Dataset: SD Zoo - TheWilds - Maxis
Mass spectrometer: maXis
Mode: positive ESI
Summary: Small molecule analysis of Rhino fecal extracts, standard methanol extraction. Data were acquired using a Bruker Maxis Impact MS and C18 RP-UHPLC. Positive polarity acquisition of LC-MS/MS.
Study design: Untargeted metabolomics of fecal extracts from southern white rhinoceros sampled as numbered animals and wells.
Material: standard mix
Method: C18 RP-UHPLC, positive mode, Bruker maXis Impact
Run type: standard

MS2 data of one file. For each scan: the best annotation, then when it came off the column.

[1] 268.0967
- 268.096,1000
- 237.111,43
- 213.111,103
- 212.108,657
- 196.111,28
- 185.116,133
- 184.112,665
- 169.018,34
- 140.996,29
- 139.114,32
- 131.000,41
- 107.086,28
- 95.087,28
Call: Ion formula C16H14NO3+; adduct and structure open. It comes off at 307 s.
Fragment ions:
268.096: C16H14NO3+ precursor
212.108: C14H14NO+ (loss of C2O2)
196.111: C14H14N+ (loss of C2O3)
184.112: C13H14N+ (loss of C3O3)
Structure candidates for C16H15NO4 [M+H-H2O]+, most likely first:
Coumarin 343, O=C(O)c1cc2cc3c4c(c2oc1=O)CCCN4CCC3, p=0.30
not listed, p=0.70

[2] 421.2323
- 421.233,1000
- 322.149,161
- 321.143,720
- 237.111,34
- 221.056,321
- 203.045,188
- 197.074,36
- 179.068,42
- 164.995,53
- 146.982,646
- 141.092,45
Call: Ion C18H39NaO7P+, likely [M+Na]+ of C18H39O7P; structure open. It comes off at 400 s.
Fragment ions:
421.233: C18H39NaO7P+ precursor
321.143: C12H27NaO6P+
221.056: C6H15NaO5P+
203.045: C6H13NaO4P+
146.982: C2H5NaO4P+
141.092: C8H13O2+
Structure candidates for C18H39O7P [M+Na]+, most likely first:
Tri(butoxyethyl)phosphate, CCCCOCCOP(=O)(OCCOCCCC)OCCOCCCC, p=0.17
not listed, p=0.83

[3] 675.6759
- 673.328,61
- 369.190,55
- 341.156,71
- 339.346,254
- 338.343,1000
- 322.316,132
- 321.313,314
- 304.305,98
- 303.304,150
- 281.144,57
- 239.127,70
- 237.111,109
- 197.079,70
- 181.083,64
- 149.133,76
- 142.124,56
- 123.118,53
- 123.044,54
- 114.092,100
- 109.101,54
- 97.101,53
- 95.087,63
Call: Ion formula C44H87N2O2+; adduct and structure open. It comes off at 549 s.
Fragment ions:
338.343: C22H44NO+
149.133: C11H17+
142.124: C8H16NO+
123.118: C9H15+
114.092: C6H12NO+
109.101: C8H13+
97.101: C7H13+
95.087: C7H11+

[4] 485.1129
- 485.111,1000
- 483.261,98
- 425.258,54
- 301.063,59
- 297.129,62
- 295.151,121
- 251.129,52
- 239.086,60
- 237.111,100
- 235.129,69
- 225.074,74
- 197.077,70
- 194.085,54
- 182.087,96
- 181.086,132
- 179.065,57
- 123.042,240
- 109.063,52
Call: Ion formula C23H21F3N2NaO3S+; adduct and structure open. Another ion of the same compound would help confirm this. It comes off at 457 s.
Fragment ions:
485.111: C23H21F3N2NaO3S+ precursor
194.085: C7H16NO3S+
109.063: C5H10NaO+

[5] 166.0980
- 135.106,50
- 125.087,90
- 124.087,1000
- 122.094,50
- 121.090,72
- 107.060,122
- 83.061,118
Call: Ion C8H12N3O+, likely [M+H]+ of C8H11N3O; structure open. It comes off at 729 s.
Fragment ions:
124.087: C6H10N3+ (loss of C2H2O)
107.060: C6H7N2+ (loss of C2H5NO)
83.061: C4H7N2+ (loss of C4H5NO)
